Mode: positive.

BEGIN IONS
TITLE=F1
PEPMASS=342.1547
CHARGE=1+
149.023 19 C8H5O3+
193.050 100 C10H9O4+
237.076 17 C12H13O5+
281.102 7 C14H17O6+ (C2H7NO lost)
325.129 10 C16H21O7+ (NH3 lost)
END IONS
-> C16H24NO7+; most likely C16H20O7 as [M+NH4]+. No structure assigned. (p = 0.99). Retention time: 422 s.
Candidates for C16H20O7 [M+NH4]+, with the chance of each: O=C1OCCOCCOCCOCCOC(=O)c2cccc1c2, p=27%; O=C1OCCOCCOCCOCCOC(=O)c2ccccc21, p=8%; O=C1OCCOCCOCCOCCOC(=O)c2ccc1cc2, p=4%; something else, p=61%

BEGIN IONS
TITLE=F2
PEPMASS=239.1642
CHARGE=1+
81.070 18 C6H9+
93.070 18 C7H9+
95.086 27 C7H11+
105.034 37 C7H5O+
105.070 42 C8H9+
107.086 100 C8H11+
119.086 37 C9H11+
121.101 26 C9H13+
123.081 17 C8H11O+
133.101 51 C10H13+
135.117 57 C10H15+
149.096 21 C10H13O+ (C4H10O2 lost)
151.112 17 C10H15O+ (C4H8O2 lost)
161.133 31 C12H17+ (C2H6O3 lost)
163.075 28
167.107 37 C10H15O2+ (C4H8O lost)
175.148 87 C13H19+ (CH2O2 + H2O lost)
179.143 18 C12H19O+ (C2H4O2 lost)
193.159 58 C13H21O+ (CH2O2 lost)
203.143 28 C14H19O+ (2 H2O lost)
221.154 55 C14H21O2+ (H2O lost)
239.165 24 C14H23O3+ (precursor)
END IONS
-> C14H23O3+; most likely C14H22O3 as [M+H]+. No structure assigned. (p = 0.86). Retention time: 423 s.

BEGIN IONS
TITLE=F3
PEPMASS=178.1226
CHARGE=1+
86.060 8 C4H8NO+ (C7H8 lost)
91.054 2
93.070 3
95.049 1
100.076 1
105.034 40 C7H5O+ (C4H11N lost)
109.065 2
119.049 66 C8H7O+ (C3H9N lost)
136.076 3 C8H10NO+ (C3H6 lost)
178.123 100 C11H16NO+ (precursor)
END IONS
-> C11H16NO+; most likely C11H15NO as [M+H]+. No structure assigned. Class: Benzene and substituted derivatives. (p = 1.00). Retention time: 420 s.

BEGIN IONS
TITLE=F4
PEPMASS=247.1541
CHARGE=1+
83.049 17 C5H7O+
95.049 18 C6H7O+
97.065 11 C6H9O+
101.060 7 C5H9O2+
107.086 8 C8H11+
111.044 100 C6H7O2+
115.075 82 C6H11O2+
119.085 7 C9H11+
124.087 14
129.055 57 C6H9O3+
133.101 8 C10H13+
135.080 9 C9H11O+
143.070 69 C7H11O3+
145.102 8 C11H13+
147.065 9 C6H11O4+
161.081 66 C7H13O4+ (C5H10O lost)
173.133 8
187.112 8
215.128 18 C11H19O4+ (CH4O lost)
229.122 12
229.144 15 C12H21O4+ (H2O lost)
230.147 12
END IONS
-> C12H23O5+; most likely C12H22O5 as [M+H]+. No structure assigned. (p = 0.99). Retention time: 422 s.

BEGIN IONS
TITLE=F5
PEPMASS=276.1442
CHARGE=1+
87.044 28 C4H7O2+
88.076 3
97.065 1
105.055 1
106.086 3
109.101 2
111.044 2
125.096 2
155.070 100 C8H11O3+
157.085 1
173.081 20 C8H13O4+
183.102 4
191.091 2
213.128 1
231.141 2
241.107 11 C12H17O5+ (H2O + NH3 lost)
258.147 2
258.172 1
259.118 60 C12H19O6+ (NH3 lost)
276.144 18 C12H22NO6+ (precursor)
END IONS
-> Ion formula C12H22NO6+; adduct and structure open. (p = 1.00). Retention time: 422 s.

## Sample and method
Source given for the study: environmental samples
MS platform: Q Exactive
Run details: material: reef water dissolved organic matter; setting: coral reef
Study: Moorea2021 Diel PearlJam Recharge
Keywords: Coral reefs, DOM
